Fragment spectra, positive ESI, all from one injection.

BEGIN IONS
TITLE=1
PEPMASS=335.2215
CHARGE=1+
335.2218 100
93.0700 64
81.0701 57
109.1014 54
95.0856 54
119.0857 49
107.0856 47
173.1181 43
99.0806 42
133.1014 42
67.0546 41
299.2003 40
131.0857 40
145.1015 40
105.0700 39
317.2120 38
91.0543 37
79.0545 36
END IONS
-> Composition C20H31O4+; not identified further. Estimated probability 1.00. Eluted at 3.1 min.
Annotated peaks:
- 335.2218 = precursor
- 317.2120 = C20H29O3+ (loss of H2O)
- 299.2003 = C20H27O2+ (loss of 2 H2O)
- 173.1181 = C9H17O3+
- 145.1015 = C11H13+
- 133.1014 = C10H13+
- 131.0857 = C10H11+
- 119.0857 = C9H11+
- 109.1014 = C8H13+
- 107.0856 = C8H11+
- 105.0700 = C8H9+
- 99.0806 = C6H11O+
- 95.0856 = C7H11+
- 93.0700 = C7H9+
- 91.0543 = C7H7+
- 81.0701 = C6H9+
- 79.0545 = C6H7+
- 67.0546 = C5H7+

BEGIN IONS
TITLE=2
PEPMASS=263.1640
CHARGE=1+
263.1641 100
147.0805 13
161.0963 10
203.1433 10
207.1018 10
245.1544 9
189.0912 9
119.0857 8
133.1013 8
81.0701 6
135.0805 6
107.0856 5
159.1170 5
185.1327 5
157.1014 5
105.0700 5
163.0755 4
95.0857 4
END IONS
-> Composition C16H23O3+; not identified further. Estimated probability 1.00. Eluted at 3.1 min.
Annotated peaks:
- 263.1641 = precursor
- 245.1544 = C16H21O2+ (loss of H2O)
- 207.1018 = C12H15O3+ (loss of C4H8)
- 203.1433 = C14H19O+ (loss of C2H4O2)
- 189.0912 = C12H13O2+ (loss of C4H10O)
- 185.1327 = C14H17+ (loss of C2H6O3)
- 163.0755 = C10H11O2+
- 161.0963 = C11H13O+
- 159.1170 = C12H15+
- 157.1014 = C12H13+
- 147.0805 = C10H11O+
- 135.0805 = C9H11O+
- 133.1013 = C10H13+
- 119.0857 = C9H11+
- 107.0856 = C8H11+
- 105.0700 = C8H9+
- 95.0857 = C7H11+
- 81.0701 = C6H9+

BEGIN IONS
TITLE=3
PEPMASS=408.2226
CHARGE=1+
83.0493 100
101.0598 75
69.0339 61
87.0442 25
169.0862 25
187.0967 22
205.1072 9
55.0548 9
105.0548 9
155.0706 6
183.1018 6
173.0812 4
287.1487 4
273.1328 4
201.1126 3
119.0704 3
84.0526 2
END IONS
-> C18H34NO9+; most likely C18H30O9 as [M+NH4]+. No structure assigned. Class: Carboxylic acids and derivatives. Estimated probability 0.97. Eluted at 3.1 min.
Annotated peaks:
- 287.1487 = C14H23O6+
- 205.1072 = C9H17O5+
- 187.0967 = C9H15O4+
- 183.1018 = C10H15O3+
- 173.0812 = C8H13O4+
- 169.0862 = C9H13O3+
- 155.0706 = C8H11O3+
- 105.0548 = C4H9O3+
- 101.0598 = C5H9O2+
- 87.0442 = C4H7O2+
- 83.0493 = C5H7O+
- 69.0339 = C4H5O+
- 55.0548 = C4H7+

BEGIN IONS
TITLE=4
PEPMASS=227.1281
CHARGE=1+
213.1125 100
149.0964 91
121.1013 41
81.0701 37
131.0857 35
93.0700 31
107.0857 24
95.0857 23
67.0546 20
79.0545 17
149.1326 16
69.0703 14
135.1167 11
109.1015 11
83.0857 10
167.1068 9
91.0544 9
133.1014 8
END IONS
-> C12H19O4+; most likely C12H18O4 as [M+H]+. No structure assigned. Estimated probability 0.96. Eluted at 3.1 min.
Annotated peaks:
- 213.1125 = C11H17O4+ (loss of CH2)
- 167.1068 = C10H15O2+ (loss of C2H4O2)
- 149.1326 = C11H17+ (loss of CH2O4)
- 149.0964 = C10H13O+ (loss of C2H6O3)
- 135.1167 = C10H15+ (loss of C2H4O4)
- 133.1014 = C10H13+ (loss of C2H6O4)
- 131.0857 = C10H11+ (loss of C2H8O4)
- 109.1015 = C8H13+
- 107.0857 = C8H11+
- 95.0857 = C7H11+
- 93.0700 = C7H9+
- 91.0544 = C7H7+
- 83.0857 = C6H11+
- 81.0701 = C6H9+
- 79.0545 = C6H7+
- 69.0703 = C5H9+
- 67.0546 = C5H7+

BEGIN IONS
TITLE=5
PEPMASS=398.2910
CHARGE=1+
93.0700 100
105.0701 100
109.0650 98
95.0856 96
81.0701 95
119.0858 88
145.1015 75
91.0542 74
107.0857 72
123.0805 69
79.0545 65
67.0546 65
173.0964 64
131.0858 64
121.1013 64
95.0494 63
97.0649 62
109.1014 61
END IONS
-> Composition C22H40NO5+; not identified further. Estimated probability 0.99. Eluted at 3.2 min.
Annotated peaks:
- 173.0964 = C12H13O+
- 145.1015 = C11H13+
- 131.0858 = C10H11+
- 123.0805 = C8H11O+
- 119.0858 = C9H11+
- 109.1014 = C8H13+
- 109.0650 = C7H9O+
- 107.0857 = C8H11+
- 105.0701 = C8H9+
- 97.0649 = C6H9O+
- 95.0856 = C7H11+
- 95.0494 = C6H7O+
- 93.0700 = C7H9+
- 91.0542 = C7H7+
- 81.0701 = C6H9+
- 79.0545 = C6H7+
- 67.0546 = C5H7+

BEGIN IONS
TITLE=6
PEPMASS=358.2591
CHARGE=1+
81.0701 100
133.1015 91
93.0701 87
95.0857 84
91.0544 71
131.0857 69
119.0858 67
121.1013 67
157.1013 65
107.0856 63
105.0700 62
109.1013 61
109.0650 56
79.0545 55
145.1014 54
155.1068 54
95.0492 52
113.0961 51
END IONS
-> C19H36NO5+; most likely C19H32O5 as [M+NH4]+. No structure assigned. Estimated probability 0.97. Eluted at 3.2 min.
Annotated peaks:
- 157.1013 = C12H13+
- 155.1068 = C9H15O2+
- 145.1014 = C11H13+
- 133.1015 = C10H13+
- 131.0857 = C10H11+
- 119.0858 = C9H11+
- 113.0961 = C7H13O+
- 109.1013 = C8H13+
- 109.0650 = C7H9O+
- 107.0856 = C8H11+
- 105.0700 = C8H9+
- 95.0857 = C7H11+
- 95.0492 = C6H7O+
- 93.0701 = C7H9+
- 91.0544 = C7H7+
- 81.0701 = C6H9+
- 79.0545 = C6H7+

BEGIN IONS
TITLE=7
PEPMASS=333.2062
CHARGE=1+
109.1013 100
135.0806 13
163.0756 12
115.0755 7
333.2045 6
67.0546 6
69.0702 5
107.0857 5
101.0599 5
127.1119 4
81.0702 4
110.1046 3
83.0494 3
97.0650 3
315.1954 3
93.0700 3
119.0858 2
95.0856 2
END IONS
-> Composition C20H29O4+; not identified further. Class: Prenol lipids. Estimated probability 1.00. Eluted at 3.2 min.
Annotated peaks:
- 333.2045 = precursor
- 163.0756 = C10H11O2+
- 135.0806 = C9H11O+
- 115.0755 = C6H11O2+
- 109.1013 = C8H13+
- 107.0857 = C8H11+
- 101.0599 = C5H9O2+
- 69.0702 = C5H9+
- 67.0546 = C5H7+

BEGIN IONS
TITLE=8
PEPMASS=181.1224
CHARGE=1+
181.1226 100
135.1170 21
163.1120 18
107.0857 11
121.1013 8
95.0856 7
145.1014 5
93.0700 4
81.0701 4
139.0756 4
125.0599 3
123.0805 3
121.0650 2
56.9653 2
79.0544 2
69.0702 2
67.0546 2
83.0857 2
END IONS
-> Level 2: Dihydroactinidiolide | C11H16O2 | [M+H]+ | O=C1C=C2C(C)(C)CCCC2(C)O1 No standard was run, so an isomer is possible. Eluted at 3.2 min.
Annotated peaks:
- 181.1226 = precursor
- 163.1120 = C11H15O+ (loss of H2O)
- 145.1014 = C11H13+ (loss of 2 H2O)
- 139.0756 = C8H11O2+ (loss of C3H6)
- 135.1170 = C10H15+ (loss of CH2O2)
- 125.0599 = C7H9O2+ (loss of C4H8)
- 123.0805 = C8H11O+ (loss of C3H6O)
- 121.0650 = C8H9O+ (loss of C3H8O)
- 107.0857 = C8H11+ (loss of C3H6O2)
- 95.0856 = C7H11+ (loss of C4H6O2)
- 93.0700 = C7H9+ (loss of C4H8O2)
- 83.0857 = C6H11+ (loss of C5H6O2)
- 81.0701 = C6H9+
- 79.0544 = C6H7+
- 69.0702 = C5H9+
- 67.0546 = C5H7+

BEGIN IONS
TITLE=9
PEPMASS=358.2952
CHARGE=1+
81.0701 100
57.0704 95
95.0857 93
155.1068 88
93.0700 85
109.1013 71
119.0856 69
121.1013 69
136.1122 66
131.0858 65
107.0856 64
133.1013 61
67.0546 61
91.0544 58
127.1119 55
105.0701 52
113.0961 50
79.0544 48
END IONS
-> Ion formula probably C20H40NO4+. Estimated probability 0.80. Eluted at 3.2 min.
Annotated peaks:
- 155.1068 = C9H15O2+
- 136.1122 = C9H14N+
- 133.1013 = C10H13+
- 131.0858 = C10H11+
- 127.1119 = C8H15O+
- 119.0856 = C9H11+
- 113.0961 = C7H13O+
- 109.1013 = C8H13+
- 107.0856 = C8H11+
- 105.0701 = C8H9+
- 95.0857 = C7H11+
- 93.0700 = C7H9+
- 91.0544 = C7H7+
- 81.0701 = C6H9+
- 79.0544 = C6H7+
- 67.0546 = C5H7+
- 57.0704 = C4H9+

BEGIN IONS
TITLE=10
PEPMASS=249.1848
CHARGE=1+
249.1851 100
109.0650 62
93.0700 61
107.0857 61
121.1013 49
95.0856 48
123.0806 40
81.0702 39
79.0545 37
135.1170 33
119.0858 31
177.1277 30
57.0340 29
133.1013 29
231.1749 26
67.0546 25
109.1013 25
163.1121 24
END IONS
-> Composition C16H25O2+; not identified further. Estimated probability 1.00. Eluted at 3.2 min.
Annotated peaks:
- 249.1851 = precursor
- 231.1749 = C16H23O+ (loss of H2O)
- 177.1277 = C12H17O+ (loss of C4H8O)
- 163.1121 = C11H15O+ (loss of C5H10O)
- 135.1170 = C10H15+
- 133.1013 = C10H13+
- 123.0806 = C8H11O+
- 119.0858 = C9H11+
- 109.1013 = C8H13+
- 109.0650 = C7H9O+
- 107.0857 = C8H11+
- 95.0856 = C7H11+
- 93.0700 = C7H9+
- 81.0702 = C6H9+
- 79.0545 = C6H7+
- 67.0546 = C5H7+
- 57.0340 = C3H5O+

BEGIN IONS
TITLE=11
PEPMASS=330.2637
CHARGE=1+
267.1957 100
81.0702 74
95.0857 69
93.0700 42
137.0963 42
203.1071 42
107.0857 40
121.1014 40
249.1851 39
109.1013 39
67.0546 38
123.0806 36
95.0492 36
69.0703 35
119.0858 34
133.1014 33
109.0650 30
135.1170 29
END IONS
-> C18H36NO4+; most likely C18H32O4 as [M+NH4]+. No structure assigned. Estimated probability 0.96. Eluted at 3.2 min.
Annotated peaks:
- 267.1957 = C16H27O3+ (loss of C2H9NO)
- 249.1851 = C16H25O2+ (loss of C2H11NO2)
- 137.0963 = C9H13O+
- 135.1170 = C10H15+
- 133.1014 = C10H13+
- 123.0806 = C8H11O+
- 119.0858 = C9H11+
- 109.1013 = C8H13+
- 109.0650 = C7H9O+
- 107.0857 = C8H11+
- 95.0857 = C7H11+
- 95.0492 = C6H7O+
- 93.0700 = C7H9+
- 81.0702 = C6H9+
- 69.0703 = C5H9+
- 67.0546 = C5H7+

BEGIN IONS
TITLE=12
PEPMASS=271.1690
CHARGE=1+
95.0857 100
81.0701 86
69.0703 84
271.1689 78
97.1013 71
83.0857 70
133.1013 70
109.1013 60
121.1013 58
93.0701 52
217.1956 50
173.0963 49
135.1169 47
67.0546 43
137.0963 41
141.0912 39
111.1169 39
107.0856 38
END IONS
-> Composition C18H23O2+; not identified further. Estimated probability 0.99. Eluted at 3.2 min.
Annotated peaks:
- 271.1689 = precursor
- 173.0963 = C12H13O+ (loss of C6H10O)
- 141.0912 = C8H13O2+
- 137.0963 = C9H13O+
- 135.1169 = C10H15+
- 133.1013 = C10H13+
- 111.1169 = C8H15+
- 109.1013 = C8H13+
- 107.0856 = C8H11+
- 97.1013 = C7H13+
- 95.0857 = C7H11+
- 93.0701 = C7H9+
- 83.0857 = C6H11+
- 81.0701 = C6H9+
- 69.0703 = C5H9+
- 67.0546 = C5H7+

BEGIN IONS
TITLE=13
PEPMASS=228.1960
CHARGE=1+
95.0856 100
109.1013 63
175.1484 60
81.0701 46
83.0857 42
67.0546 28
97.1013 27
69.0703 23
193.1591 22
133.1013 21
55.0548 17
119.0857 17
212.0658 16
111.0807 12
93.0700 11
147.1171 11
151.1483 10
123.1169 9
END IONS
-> Composition C13H26NO2+; not identified further. Estimated probability 1.00. Eluted at 3.2 min.
Annotated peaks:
- 193.1591 = C13H21O+ (loss of H2O + NH3)
- 175.1484 = C13H19+ (loss of 2 H2O + NH3)
- 151.1483 = C11H19+ (loss of C2H7NO2)
- 147.1171 = C11H15+ (loss of C2H11NO2)
- 133.1013 = C10H13+ (loss of C3H13NO2)
- 123.1169 = C9H15+
- 119.0857 = C9H11+
- 111.0807 = C7H11O+
- 109.1013 = C8H13+
- 97.1013 = C7H13+
- 95.0856 = C7H11+
- 93.0700 = C7H9+
- 83.0857 = C6H11+
- 81.0701 = C6H9+
- 69.0703 = C5H9+
- 67.0546 = C5H7+
- 55.0548 = C4H7+

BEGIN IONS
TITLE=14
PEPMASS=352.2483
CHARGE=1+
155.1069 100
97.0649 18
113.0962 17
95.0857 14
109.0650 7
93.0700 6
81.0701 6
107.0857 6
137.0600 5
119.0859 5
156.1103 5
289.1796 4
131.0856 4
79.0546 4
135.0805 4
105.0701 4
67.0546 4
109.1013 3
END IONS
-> Composition C20H34NO4+; not identified further. Estimated probability 0.93. Eluted at 3.3 min.
Annotated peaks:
- 289.1796 = C18H25O3+ (loss of C2H9NO)
- 155.1069 = C9H15O2+
- 137.0600 = C8H9O2+
- 131.0856 = C10H11+
- 119.0859 = C9H11+
- 113.0962 = C7H13O+
- 109.0650 = C7H9O+
- 107.0857 = C8H11+
- 97.0649 = C6H9O+
- 95.0857 = C7H11+
- 93.0700 = C7H9+
- 81.0701 = C6H9+

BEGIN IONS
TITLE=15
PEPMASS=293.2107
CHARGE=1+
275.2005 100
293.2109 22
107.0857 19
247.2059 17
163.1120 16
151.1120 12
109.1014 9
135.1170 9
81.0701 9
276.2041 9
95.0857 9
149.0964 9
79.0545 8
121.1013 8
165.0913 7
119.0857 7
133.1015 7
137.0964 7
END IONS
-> Composition C18H29O3+; not identified further. Estimated probability 0.99. Eluted at 3.3 min.
Annotated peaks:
- 293.2109 = precursor
- 275.2005 = C18H27O2+ (loss of H2O)
- 247.2059 = C17H27O+ (loss of CH2O2)
- 165.0913 = C10H13O2+
- 163.1120 = C11H15O+
- 151.1120 = C10H15O+
- 149.0964 = C10H13O+
- 137.0964 = C9H13O+
- 135.1170 = C10H15+
- 133.1015 = C10H13+
- 119.0857 = C9H11+
- 109.1014 = C8H13+
- 107.0857 = C8H11+
- 95.0857 = C7H11+
- 81.0701 = C6H9+
- 79.0545 = C6H7+

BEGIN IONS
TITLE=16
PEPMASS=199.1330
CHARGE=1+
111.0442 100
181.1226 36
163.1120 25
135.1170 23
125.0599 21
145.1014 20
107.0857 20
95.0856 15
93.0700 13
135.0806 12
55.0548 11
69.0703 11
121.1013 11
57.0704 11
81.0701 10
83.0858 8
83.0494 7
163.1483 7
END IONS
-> Composition C11H19O3+; not identified further. Estimated probability 1.00. Eluted at 3.3 min.
Annotated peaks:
- 181.1226 = C11H17O2+ (loss of H2O)
- 163.1120 = C11H15O+ (loss of 2 H2O)
- 145.1014 = C11H13+ (loss of 3 H2O)
- 135.1170 = C10H15+ (loss of CH2O2 + H2O)
- 135.0806 = C9H11O+ (loss of C2H8O2)
- 125.0599 = C7H9O2+ (loss of C4H10O)
- 111.0442 = C6H7O2+ (loss of C5H12O)
- 107.0857 = C8H11+ (loss of C3H8O3)
- 95.0856 = C7H11+
- 93.0700 = C7H9+
- 83.0858 = C6H11+
- 83.0494 = C5H7O+
- 81.0701 = C6H9+
- 69.0703 = C5H9+
- 57.0704 = C4H9+
- 55.0548 = C4H7+

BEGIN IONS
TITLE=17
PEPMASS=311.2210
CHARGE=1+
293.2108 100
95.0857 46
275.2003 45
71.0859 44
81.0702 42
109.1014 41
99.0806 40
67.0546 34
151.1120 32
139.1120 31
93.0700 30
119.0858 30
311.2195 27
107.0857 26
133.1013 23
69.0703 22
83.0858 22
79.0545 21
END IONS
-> Composition C18H31O4+; not identified further. Estimated probability 1.00. Eluted at 3.3 min.
Annotated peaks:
- 311.2195 = precursor
- 293.2108 = C18H29O3+ (loss of H2O)
- 275.2003 = C18H27O2+ (loss of 2 H2O)
- 151.1120 = C10H15O+
- 139.1120 = C9H15O+
- 133.1013 = C10H13+
- 119.0858 = C9H11+
- 109.1014 = C8H13+
- 107.0857 = C8H11+
- 99.0806 = C6H11O+
- 95.0857 = C7H11+
- 93.0700 = C7H9+
- 83.0858 = C6H11+
- 81.0702 = C6H9+
- 79.0545 = C6H7+
- 71.0859 = C5H11+
- 69.0703 = C5H9+
- 67.0546 = C5H7+

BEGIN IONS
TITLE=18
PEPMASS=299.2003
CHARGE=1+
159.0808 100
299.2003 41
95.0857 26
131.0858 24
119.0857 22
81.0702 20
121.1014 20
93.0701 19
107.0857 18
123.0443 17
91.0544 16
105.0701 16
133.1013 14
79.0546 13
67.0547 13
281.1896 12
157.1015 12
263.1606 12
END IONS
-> Composition C20H27O2+; not identified further. Estimated probability 1.00. Eluted at 3.3 min.
Annotated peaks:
- 299.2003 = precursor
- 281.1896 = C20H25O+ (loss of H2O)
- 159.0808 = C11H11O+
- 157.1015 = C12H13+
- 133.1013 = C10H13+
- 131.0858 = C10H11+
- 123.0443 = C7H7O2+
- 119.0857 = C9H11+
- 107.0857 = C8H11+
- 105.0701 = C8H9+
- 95.0857 = C7H11+
- 93.0701 = C7H9+
- 91.0544 = C7H7+
- 81.0702 = C6H9+
- 79.0546 = C6H7+
- 67.0547 = C5H7+

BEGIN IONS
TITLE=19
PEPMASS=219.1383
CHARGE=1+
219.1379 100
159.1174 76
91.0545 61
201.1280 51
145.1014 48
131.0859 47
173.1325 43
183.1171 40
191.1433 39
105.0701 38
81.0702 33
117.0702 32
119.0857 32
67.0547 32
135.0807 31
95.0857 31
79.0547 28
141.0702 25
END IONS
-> Composition C14H19O2+; not identified further. Estimated probability 1.00. Eluted at 3.3 min.
Annotated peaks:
- 219.1379 = precursor
- 201.1280 = C14H17O+ (loss of H2O)
- 191.1433 = C13H19O+ (loss of CO)
- 183.1171 = C14H15+ (loss of 2 H2O)
- 173.1325 = C13H17+ (loss of CH2O2)
- 159.1174 = C12H15+ (loss of C2H4O2)
- 145.1014 = C11H13+ (loss of C3H6O2)
- 141.0702 = C11H9+ (loss of C3H10O2)
- 135.0807 = C9H11O+ (loss of C5H8O)
- 131.0859 = C10H11+ (loss of C4H8O2)
- 119.0857 = C9H11+
- 117.0702 = C9H9+
- 105.0701 = C8H9+
- 95.0857 = C7H11+
- 91.0545 = C7H7+
- 81.0702 = C6H9+
- 79.0547 = C6H7+
- 67.0547 = C5H7+

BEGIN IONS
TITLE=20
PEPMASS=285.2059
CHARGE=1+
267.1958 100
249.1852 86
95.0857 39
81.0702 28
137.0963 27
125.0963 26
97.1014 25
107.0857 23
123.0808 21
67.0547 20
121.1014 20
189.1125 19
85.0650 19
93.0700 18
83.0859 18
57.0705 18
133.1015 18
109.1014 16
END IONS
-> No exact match. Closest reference: FA 18:2;O3 ([M+H-H2O]+ 311.2217), shifted by -26.0157 (-C2H2). (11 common, 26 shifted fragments) That gives C16H29O4+. The scaffold is a hypothesis. Eluted at 3.4 min.
Annotated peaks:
- 267.1958 = C16H27O3+ (loss of H2O)
- 249.1852 = C16H25O2+ (loss of 2 H2O)
- 137.0963 = C9H13O+
- 133.1015 = C10H13+
- 125.0963 = C8H13O+
- 123.0808 = C8H11O+
- 109.1014 = C8H13+
- 107.0857 = C8H11+
- 97.1014 = C7H13+
- 95.0857 = C7H11+
- 93.0700 = C7H9+
- 85.0650 = C5H9O+
- 83.0859 = C6H11+
- 81.0702 = C6H9+
- 67.0547 = C5H7+
- 57.0705 = C4H9+

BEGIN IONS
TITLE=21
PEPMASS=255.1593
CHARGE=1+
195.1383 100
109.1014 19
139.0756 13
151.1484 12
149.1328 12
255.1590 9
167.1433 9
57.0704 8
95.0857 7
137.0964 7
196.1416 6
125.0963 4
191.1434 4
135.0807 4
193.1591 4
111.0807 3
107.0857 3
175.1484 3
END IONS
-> C14H23O4+; most likely C14H22O4 as [M+H]+. No structure assigned. Estimated probability 0.91. Eluted at 3.4 min.
Annotated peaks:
- 255.1590 = precursor
- 195.1383 = C12H19O2+ (loss of C2H4O2)
- 191.1434 = C13H19O+ (loss of CH2O2 + H2O)
- 167.1433 = C11H19O+ (loss of C3H4O3)
- 151.1484 = C11H19+
- 149.1328 = C11H17+
- 139.0756 = C8H11O2+
- 137.0964 = C9H13O+
- 135.0807 = C9H11O+
- 125.0963 = C8H13O+
- 109.1014 = C8H13+
- 95.0857 = C7H11+
- 57.0704 = C4H9+

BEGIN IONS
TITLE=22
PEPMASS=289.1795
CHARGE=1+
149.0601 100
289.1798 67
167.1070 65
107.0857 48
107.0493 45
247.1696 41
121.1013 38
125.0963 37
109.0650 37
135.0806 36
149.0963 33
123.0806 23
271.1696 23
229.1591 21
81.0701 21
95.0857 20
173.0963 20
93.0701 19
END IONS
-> Composition C18H25O3+; not identified further. Estimated probability 1.00. Eluted at 3.4 min.
Annotated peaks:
- 289.1798 = precursor
- 271.1696 = C18H23O2+ (loss of H2O)
- 247.1696 = C16H23O2+ (loss of C2H2O)
- 229.1591 = C16H21O+ (loss of C2H4O2)
- 173.0963 = C12H13O+
- 167.1070 = C10H15O2+
- 149.0963 = C10H13O+
- 149.0601 = C9H9O2+
- 135.0806 = C9H11O+
- 125.0963 = C8H13O+
- 123.0806 = C8H11O+
- 109.0650 = C7H9O+
- 107.0857 = C8H11+
- 107.0493 = C7H7O+
- 95.0857 = C7H11+
- 93.0701 = C7H9+
- 81.0701 = C6H9+

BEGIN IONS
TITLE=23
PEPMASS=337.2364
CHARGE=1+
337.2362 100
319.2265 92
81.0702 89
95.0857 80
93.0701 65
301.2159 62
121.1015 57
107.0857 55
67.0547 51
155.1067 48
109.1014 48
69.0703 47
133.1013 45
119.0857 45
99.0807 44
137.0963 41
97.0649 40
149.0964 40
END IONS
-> Composition C20H33O4+; not identified further. Estimated probability 1.00. Eluted at 3.4 min.
Annotated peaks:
- 337.2362 = precursor
- 319.2265 = C20H31O3+ (loss of H2O)
- 301.2159 = C20H29O2+ (loss of 2 H2O)
- 155.1067 = C9H15O2+
- 149.0964 = C10H13O+
- 137.0963 = C9H13O+
- 133.1013 = C10H13+
- 119.0857 = C9H11+
- 109.1014 = C8H13+
- 107.0857 = C8H11+
- 99.0807 = C6H11O+
- 97.0649 = C6H9O+
- 95.0857 = C7H11+
- 93.0701 = C7H9+
- 81.0702 = C6H9+
- 69.0703 = C5H9+
- 67.0547 = C5H7+

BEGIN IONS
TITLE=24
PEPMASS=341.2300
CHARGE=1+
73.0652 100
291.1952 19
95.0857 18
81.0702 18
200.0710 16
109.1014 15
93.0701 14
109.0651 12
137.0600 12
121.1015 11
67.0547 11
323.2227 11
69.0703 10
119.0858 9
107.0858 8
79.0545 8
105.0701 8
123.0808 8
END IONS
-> Composition C19H33O5+; not identified further. This ion alone may not settle the call. Estimated probability 0.94. Eluted at 3.4 min.
Annotated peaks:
- 323.2227 = C19H31O4+ (loss of H2O)
- 291.1952 = C18H27O3+ (loss of CH6O2)
- 137.0600 = C8H9O2+
- 123.0808 = C8H11O+
- 119.0858 = C9H11+
- 109.1014 = C8H13+
- 109.0651 = C7H9O+
- 107.0858 = C8H11+
- 105.0701 = C8H9+
- 95.0857 = C7H11+
- 93.0701 = C7H9+
- 81.0702 = C6H9+
- 79.0545 = C6H7+
- 73.0652 = C4H9O+
- 69.0703 = C5H9+
- 67.0547 = C5H7+

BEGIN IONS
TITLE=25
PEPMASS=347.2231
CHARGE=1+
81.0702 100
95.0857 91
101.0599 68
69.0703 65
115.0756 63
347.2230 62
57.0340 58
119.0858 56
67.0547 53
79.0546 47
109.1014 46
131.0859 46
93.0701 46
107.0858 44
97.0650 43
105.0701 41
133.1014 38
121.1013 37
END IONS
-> Composition C21H31O4+; not identified further. Estimated probability 1.00. Eluted at 3.4 min.
Annotated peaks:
- 347.2230 = precursor
- 133.1014 = C10H13+
- 131.0859 = C10H11+
- 119.0858 = C9H11+
- 115.0756 = C6H11O2+
- 109.1014 = C8H13+
- 107.0858 = C8H11+
- 105.0701 = C8H9+
- 101.0599 = C5H9O2+
- 97.0650 = C6H9O+
- 95.0857 = C7H11+
- 93.0701 = C7H9+
- 81.0702 = C6H9+
- 79.0546 = C6H7+
- 69.0703 = C5H9+
- 67.0547 = C5H7+
- 57.0340 = C3H5O+

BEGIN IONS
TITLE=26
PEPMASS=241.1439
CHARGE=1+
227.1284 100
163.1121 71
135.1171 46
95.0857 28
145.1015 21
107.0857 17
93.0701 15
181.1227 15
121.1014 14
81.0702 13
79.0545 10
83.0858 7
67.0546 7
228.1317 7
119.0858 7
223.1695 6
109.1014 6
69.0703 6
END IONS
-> C13H21O4+; most likely C13H20O4 as [M+H]+. No structure assigned. Estimated probability 0.98. Eluted at 3.4 min.
Annotated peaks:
- 227.1284 = C12H19O4+ (loss of CH2)
- 181.1227 = C11H17O2+ (loss of C2H4O2)
- 163.1121 = C11H15O+ (loss of C2H6O3)
- 145.1015 = C11H13+ (loss of C2H8O4)
- 135.1171 = C10H15+
- 119.0858 = C9H11+
- 109.1014 = C8H13+
- 107.0857 = C8H11+
- 95.0857 = C7H11+
- 93.0701 = C7H9+
- 83.0858 = C6H11+
- 81.0702 = C6H9+
- 79.0545 = C6H7+
- 69.0703 = C5H9+
- 67.0546 = C5H7+

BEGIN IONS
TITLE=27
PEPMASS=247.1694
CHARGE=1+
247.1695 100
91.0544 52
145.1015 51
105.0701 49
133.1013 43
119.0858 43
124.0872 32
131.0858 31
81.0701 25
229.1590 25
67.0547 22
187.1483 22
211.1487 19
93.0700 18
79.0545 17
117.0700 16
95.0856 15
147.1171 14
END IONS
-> Composition C16H23O2+; not identified further. Estimated probability 1.00. Eluted at 3.5 min.
Annotated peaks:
- 247.1695 = precursor
- 229.1590 = C16H21O+ (loss of H2O)
- 211.1487 = C16H19+ (loss of 2 H2O)
- 187.1483 = C14H19+ (loss of C2H4O2)
- 147.1171 = C11H15+
- 145.1015 = C11H13+
- 133.1013 = C10H13+
- 131.0858 = C10H11+
- 119.0858 = C9H11+
- 117.0700 = C9H9+
- 105.0701 = C8H9+
- 95.0856 = C7H11+
- 93.0700 = C7H9+
- 91.0544 = C7H7+
- 81.0701 = C6H9+
- 79.0545 = C6H7+
- 67.0547 = C5H7+

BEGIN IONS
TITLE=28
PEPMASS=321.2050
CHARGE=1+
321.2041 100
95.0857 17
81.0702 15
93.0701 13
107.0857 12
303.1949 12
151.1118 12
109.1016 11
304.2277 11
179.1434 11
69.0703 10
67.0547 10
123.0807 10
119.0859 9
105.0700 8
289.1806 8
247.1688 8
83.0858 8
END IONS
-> Ion formula probably C19H29O4+. Estimated probability 0.67. Eluted at 3.5 min.
Annotated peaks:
- 321.2041 = precursor
- 303.1949 = C19H27O3+ (loss of H2O)
- 289.1806 = C18H25O3+ (loss of CH4O)
- 247.1688 = C16H23O2+ (loss of C3H6O2)
- 179.1434 = C12H19O+
- 151.1118 = C10H15O+
- 123.0807 = C8H11O+
- 119.0859 = C9H11+
- 109.1016 = C8H13+
- 107.0857 = C8H11+
- 105.0700 = C8H9+
- 95.0857 = C7H11+
- 93.0701 = C7H9+
- 83.0858 = C6H11+
- 81.0702 = C6H9+
- 69.0703 = C5H9+
- 67.0547 = C5H7+

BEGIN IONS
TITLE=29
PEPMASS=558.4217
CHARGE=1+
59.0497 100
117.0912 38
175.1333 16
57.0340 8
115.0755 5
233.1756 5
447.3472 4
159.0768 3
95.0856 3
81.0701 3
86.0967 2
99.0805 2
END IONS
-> Best structure, with high confidence: PPG (9), CC(O)COC(C)COC(C)COC(C)COC(C)COC(C)COC(C)COC(C)COC(C)CO (C27H56O10, [M+NH4]+). Estimated probability 0.96. Eluted at 3.5 min.
Annotated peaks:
- 233.1756 = C12H25O4+
- 175.1333 = C9H19O3+
- 117.0912 = C6H13O2+
- 115.0755 = C6H11O2+
- 59.0497 = C3H7O+
- 57.0340 = C3H5O+
Structure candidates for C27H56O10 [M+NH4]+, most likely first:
- PPG (9), CC(O)COC(C)COC(C)COC(C)COC(C)COC(C)COC(C)COC(C)COC(C)CO 0.96
- none of these 0.04

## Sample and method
Source given for the study: environmental samples
Instrument: Q Exactive
Study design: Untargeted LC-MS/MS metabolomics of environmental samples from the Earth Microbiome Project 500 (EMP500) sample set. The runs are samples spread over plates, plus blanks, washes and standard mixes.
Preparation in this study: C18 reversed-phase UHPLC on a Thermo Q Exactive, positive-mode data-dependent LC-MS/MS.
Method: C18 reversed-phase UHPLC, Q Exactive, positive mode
Study: EMP 500 Metabolomics
